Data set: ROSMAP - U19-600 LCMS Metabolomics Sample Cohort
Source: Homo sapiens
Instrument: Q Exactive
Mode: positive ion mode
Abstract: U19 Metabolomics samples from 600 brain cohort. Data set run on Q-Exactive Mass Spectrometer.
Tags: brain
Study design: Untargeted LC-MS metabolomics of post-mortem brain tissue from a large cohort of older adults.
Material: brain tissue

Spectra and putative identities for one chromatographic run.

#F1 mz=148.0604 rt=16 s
84.0450 100 C4H6NO+ (loss of CH2O2 + H2O)
130.0500 31 C5H8NO3+ (loss of H2O)
102.0554 30 C4H8NO2+ (loss of CH2O2)
148.0604 6 C5H10NO4+ (precursor)
85.0483 5
56.0503 5 C3H6N+ (loss of C2H4O4)
104.0532 3
Assignment: C5H9NO4, seen as [M+H]+. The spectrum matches glutamic acid, NC(CCC(=O)O)C(=O)O (MSI level 2). (Organic acids and derivatives > Carboxylic acids and derivatives)

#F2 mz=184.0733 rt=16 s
184.0733 100 C5H15NO4P+ (precursor)
86.0970 54 C5H12N+ (loss of H3PO4)
125.0000 36 C2H6O4P+ (loss of C3H9N)
60.0816 12 C3H10N+ protonated trimethylamine
87.1004 3
98.9846 2 H4O4P+ (loss of C5H11N)
104.1073 2 C5H14NO+ choline
Assignment: Level 2: Phosphocholine | C5H15NO4P | [M]+ | C[N+](C)(C)CCOP(=O)(O)O. (Organic nitrogen compounds > Organonitrogen compounds)

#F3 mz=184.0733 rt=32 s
184.0733 100 C5H15NO4P+ (precursor)
86.0970 53 C5H12N+ (loss of H3PO4)
125.0000 36 C2H6O4P+ (loss of C3H9N)
60.0816 12 C3H10N+
113.9640 12
141.0547 8
117.9799 6
84.9603 6
114.9679 4
114.9566 4
114.9639 4
115.9646 3
113.0599 3
87.1003 3
116.9721 3
85.0653 2 C5H9O+ (loss of H6NO3P)
131.9743 2
132.9668 2
95.0495 2
161.9692 2
Assignment: Composition C5H15NO4P+; not identified further. (p = 1.00)

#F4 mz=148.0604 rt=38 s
84.0449 100 C4H6NO+ (loss of CH2O2 + H2O)
102.0553 29 C4H8NO2+ (loss of CH2O2)
130.0499 28 C5H8NO3+ (loss of H2O)
148.0604 6 C5H10NO4+ (precursor)
130.9665 5
85.0483 4
107.9508 4
Assignment: Level 2: glutamic acid | C5H9NO4 | [M+H]+ | OC(=O)CCC(N)C(=O)O. (Organic acids and derivatives > Carboxylic acids and derivatives)

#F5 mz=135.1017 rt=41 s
59.0500 100 C3H7O+ (loss of C3H8O2)
74.0243 11
88.0398 6
60.0533 4
Assignment: C6H15O3+; most likely C6H14O3 as [M+H]+. No structure assigned. Class: Organooxygen compounds. (p = 0.97)

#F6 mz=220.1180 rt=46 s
185.0808 100 C9H13O4+ (loss of H2O + NH3)
167.0701 46 C9H11O3+ (loss of 2 H2O + NH3)
143.0704 35 C7H11O3+ (loss of C2H7NO2)
149.0598 26 C9H9O2+ (loss of H9NO3)
121.0649 26 C8H9O+ (loss of CH9NO4)
125.0600 20 C7H9O2+ (loss of C2H9NO3)
139.0753 16 C8H11O2+ (loss of CH7NO3)
186.0842 13
155.1066 11
67.0549 10 C5H7+
119.0494 8 C8H7O+
90.9771 8
101.0233 8 C4H5O3+
196.9326 7
95.0861 7 C7H11+
123.0808 7 C8H11O+ (loss of CH7NO4)
62.9824 6
78.0952 6
113.0965 6 C7H13O+
117.8745 5
84.8648 5
Assignment: C9H18NO5+; most likely C9H14O5 as [M+NH4]+. No structure assigned. (p = 0.96).
Chance of each structure for C9H14O5 [M+NH4]+: 3-hydroxy-4-(6-oxooxan-2-yl)butanoic acid, O=C(O)CC(O)CC1CCCC(=O)O1 0.04 | 4-oxononanedioic acid, O=C(O)CCCCC(=O)CCC(=O)O 0.04 | O=C(O)CCC1CCC(CC(=O)O)O1 (in silico) 0.03 | not listed 0.89

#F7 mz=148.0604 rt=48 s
84.0450 100 C4H6NO+ (loss of CH2O2 + H2O)
102.0554 30 C4H8NO2+ (loss of CH2O2)
130.0500 27 C5H8NO3+ (loss of H2O)
130.9665 11
107.9508 7
148.0605 6 C5H10NO4+ (precursor)
85.0484 5
89.9404 4
Assignment: [M+H]+, C5H9NO4, NC(CCC(=O)O)C(=O)O, glutamic acid [level 2]. Compound class: Organic acids and derivatives > Carboxylic acids and derivatives.

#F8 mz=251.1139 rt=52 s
137.0458 100 C5H5N4O+
251.1135 75 C11H15N4O3+ (precursor)
166.0862 38 C9H12NO2+ (loss of C2H3N3O)
120.0809 24 C8H10N+
97.0654 18 C6H9O+
211.9410 11
60.0452 10 C2H6NO+
187.9168 9
210.9329 8
69.0707 8 C5H9+
73.0655 6 C4H9O+
131.9747 6
229.9277 6
229.9520 6
90.9198 5
154.0415 5
89.0408 5
89.1159 5
144.0440 5 C9H6NO+
130.9601 5
111.0925 5 C6H11N2+
Assignment: C11H15N4O3+; most likely C11H14N4O3 as [M+H]+. No structure assigned. (p = 0.90).
Chance of each structure for C11H14N4O3 [M+H]+: O=C(O)CCCCCn1cnc2c(=O)[nH]cnc21 (in silico) 0.16 | Aristeromycin M, CC1CC(n2cnc3c(=O)[nH]cnc32)C(O)C1O 0.09 | not listed 0.75

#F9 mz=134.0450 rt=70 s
74.0243 100 C2H4NO2+ (loss of C2H4O2)
88.0399 60 C3H6NO2+ (loss of CH2O2)
106.9923 17
88.0221 12
125.0026 9
116.0345 7 C4H6NO3+ (loss of H2O)
97.0083 7
87.1004 7
55.9352 6
89.0431 6
134.0448 5 C4H8NO4+ (precursor)
91.8887 5
107.0862 4
78.9977 4
74.9381 4
121.1487 4
73.0654 4
83.1003 4
72.9379 4
59.0500 3
Assignment: Aspartic acid, NC(CC(=O)O)C(=O)O; C4H7NO4, [M+H]+. No standard was run. Class: Carboxylic acids and derivatives. (p = 0.94).
Chance of each structure for C4H7NO4 [M+H]+: Aspartic acid, NC(CC(=O)O)C(=O)O 0.94 | not listed 0.06

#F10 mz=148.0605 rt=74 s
84.0450 100 C4H6NO+ (loss of CH2O2 + H2O)
130.9665 33
102.0554 26 C4H8NO2+ (loss of CH2O2)
130.0500 25 C5H8NO3+ (loss of H2O)
107.9508 20
89.9404 13
97.0081 10
125.9612 10
130.0082 8
105.0338 7
85.0483 5
88.9532 5
148.0605 4 C5H10NO4+ (precursor)
85.0289 4
122.0195 4
78.9977 4
105.9633 3
Assignment: glutamic acid, NC(CCC(=O)O)C(=O)O; C5H9NO4, [M+H]+. No standard was run. Class: Carboxylic acids and derivatives. (p = 0.94).
Chance of each structure for C5H9NO4 [M+H]+: glutamic acid, NC(CCC(=O)O)C(=O)O 0.94 | not listed 0.06

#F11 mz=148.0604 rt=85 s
84.0450 100 C4H6NO+ (loss of CH2O2 + H2O)
130.9665 45
102.0554 33 C4H8NO2+ (loss of CH2O2)
130.0500 30 C5H8NO3+ (loss of H2O)
107.9508 26
89.9404 18
125.9611 13
105.0338 12
97.0081 10
130.0082 7
122.0195 6
120.0238 5
148.0605 5 C5H10NO4+ (precursor)
71.9300 4
56.0504 4
72.9379 4
121.0287 3
123.9647 3
Assignment: glutamic acid, NC(CCC(=O)O)C(=O)O; C5H9NO4, [M+H]+. No standard was run. (p = 0.94).
Chance of each structure for C5H9NO4 [M+H]+: glutamic acid, NC(CCC(=O)O)C(=O)O 0.94 | not listed 0.06

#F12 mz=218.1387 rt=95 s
183.1016 100 C10H15O3+ (loss of H2O + NH3)
99.0445 30 C5H7O2+
165.0910 28 C10H13O2+ (loss of 2 H2O + NH3)
172.9522 22
184.1052 17
155.1067 15 C9H15O2+ (loss of CH5NO2)
137.0961 10 C9H13O+ (loss of CH7NO3)
154.9419 9
176.9718 6
141.0909 6 C8H13O2+ (loss of C2H7NO2)
123.0807 6 C8H11O+ (loss of C2H9NO3)
127.0755 5 C7H11O2+ (loss of C3H9NO2)
125.0599 5 C7H9O2+ (loss of C3H11NO2)
128.9507 4
190.9628 3
136.9315 3
95.0859 3
71.0498 3
Assignment: C10H20NO4+; most likely C10H16O4 as [M+NH4]+. No structure assigned. (p = 0.96).
Chance of each structure for C10H16O4 [M+NH4]+: 6,9-dioxo-decanoic acid, CC(=O)CCC(=O)CCCCC(=O)O 0.17 | not listed 0.83

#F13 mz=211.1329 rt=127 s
99.0445 100 C5H7O2+
95.0497 49 C6H7O+
149.0596 31 C9H9O2+ (loss of C3H10O)
109.0651 26 C7H9O+
169.1226 24 C10H17O2+ (loss of C2H2O)
193.9297 24
135.0806 20 C9H11O+ (loss of C3H8O2)
153.0912 17 C9H13O2+ (loss of C3H6O)
187.9169 14
151.1117 13 C10H15O+ (loss of C2H4O2)
105.0339 11 C7H5O+
123.0806 10 C8H11O+ (loss of C4H8O2)
88.0762 9
71.0499 9 C4H7O+
193.0498 9
188.9248 9
133.1013 8 C10H13+ (loss of C2H6O3)
91.8884 7
170.9140 7
107.0858 7 C8H11+
100.0479 7
95.0860 6 C7H11+
105.0701 6 C8H9+
93.0705 6 C7H9+
165.0548 6
193.1225 6 C12H17O2+ (loss of H2O)
109.1014 5 C8H13+
175.1119 5 C12H15O+ (loss of 2 H2O)
211.1320 5 C12H19O3+ (precursor)
157.1013 4
150.0630 4
111.0811 3
91.0548 3
Assignment: Composition C12H19O3+; not identified further. (p = 1.00)

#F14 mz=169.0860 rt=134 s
123.0807 100 C8H11O+ (loss of CH2O2)
95.0860 51 C7H11+ (loss of C2H2O3)
169.0860 21 C9H13O3+ (precursor)
151.0754 20 C9H11O2+ (loss of H2O)
79.0549 15 C6H7+ (loss of C3H6O3)
81.0705 15 C6H9+ (loss of C3H4O3)
109.0652 13 C7H9O+ (loss of C2H4O2)
105.0703 13 C8H9+ (loss of CH2O2 + H2O)
125.0599 12 C7H9O2+ (loss of C2H4O)
125.1076 9
97.0653 9 C6H9O+ (loss of C3H4O2)
124.0841 8
67.0550 6 C5H7+
146.0300 6
107.0858 5 C8H11+ (loss of CH2O3)
128.0195 5
111.0445 4 C6H7O2+ (loss of C3H6O)
100.1125 4
140.1310 4
127.0756 4
118.0350 4
143.1069 4
96.0895 4
124.1124 4
125.0963 3
Assignment: Composition C9H13O3+; not identified further. (p = 1.00)

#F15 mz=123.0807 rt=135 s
79.0185 100 C5H3O+ (loss of C3H8)
88.0237 65
123.0806 63 C8H11O+ (precursor)
56.9656 35
70.0133 33
100.0249 28
95.0860 26 C7H11+ (loss of CO)
79.0548 14 C6H7+ (loss of C2H4O)
67.0550 14 C5H7+ (loss of C3H4O)
81.0706 12 C6H9+ (loss of C2H2O)
96.0449 10
95.0497 10 C6H7O+ (loss of C2H4)
83.0609 8
82.0144 8
81.0150 7
80.0501 7
107.0608 7
84.0450 6
80.0351 5
118.0351 5
112.0397 4
80.0164 3
55.9351 3
68.0610 3
80.9502 3
Assignment: C8H11O+; most likely C8H10O as [M+H]+. No structure assigned. (p = 0.98)

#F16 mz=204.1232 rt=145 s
123.0807 100 C8H11O+ (loss of CH7NO3)
187.0965 63 C9H15O4+ (loss of NH3)
141.0910 41 C8H13O2+ (loss of CH5NO2)
169.0859 34 C9H13O3+ (loss of H2O + NH3)
151.0754 31 C9H11O2+ (loss of 2 H2O + NH3)
95.0860 24 C7H11+
81.0705 22 C6H9+
124.0839 10
188.0998 8
79.0548 8 C6H7+
105.0703 8 C8H9+ (loss of CH9NO4)
142.0945 4
170.0893 4
152.0788 4
101.0238 3
Assignment: Composition C9H18NO4+; not identified further. (p = 1.00)

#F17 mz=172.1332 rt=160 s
109.1015 100 C8H13+ (loss of CH5NO2)
67.0549 59 C5H7+
155.1066 17 C9H15O2+ (loss of NH3)
110.1048 11
100.1125 8
119.0857 8 C9H11+ (loss of 2 H2O + NH3)
95.0860 7 C7H11+ (loss of C2H7NO2)
83.0861 7 C6H11+ (loss of C3H7NO2)
81.0705 6 C6H9+ (loss of C3H9NO2)
137.0961 6 C9H13O+ (loss of H2O + NH3)
111.0807 4 C7H11O+ (loss of C2H7NO)
68.0583 4
59.0499 4
148.9771 4
130.9665 4
71.0498 4
Assignment: C9H18NO2+; most likely C9H14O2 as [M+NH4]+. No structure assigned. (p = 0.95)

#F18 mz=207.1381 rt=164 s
149.0961 100 C10H13O+ (loss of C3H6O)
84.9603 51
73.0655 35 C4H9O+
207.1382 13 C13H19O2+ (precursor)
125.9863 13
131.0857 12 C10H11+ (loss of C3H8O2)
143.9969 12
102.9707 12
150.0996 11
99.0810 9 C6H11O+
123.0807 9 C8H11O+ (loss of C5H8O)
147.1168 9 C11H15+ (loss of C2H4O2)
151.1117 9 C10H15O+ (loss of C3H4O)
184.9695 8
121.1015 8 C9H13+ (loss of C4H6O2)
133.1014 7 C10H13+ (loss of C3H6O2)
99.0445 7 C5H7O2+
107.0859 6 C8H11+
119.0856 6 C9H11+ (loss of C4H8O2)
83.0497 6 C5H7O+
125.0958 5 C8H13O+ (loss of C5H6O)
71.0499 5 C4H7O+
109.0652 5 C7H9O+ (loss of C6H10O)
69.0342 5 C4H5O+
165.1273 5 C11H17O+ (loss of C2H2O)
149.0596 5 C9H9O2+ (loss of C4H10)
189.1273 5 C13H17O+ (loss of H2O)
105.0703 5 C8H9+
93.0703 4 C7H9+
109.1014 4 C8H13+ (loss of C5H6O2)
127.0756 4 C7H11O2+ (loss of C6H8)
120.9814 4
147.0806 4
173.1323 4
91.8871 4
81.0705 4
Assignment: Composition C13H19O2+; not identified further. May be an in-source fragment. (p = 0.99)
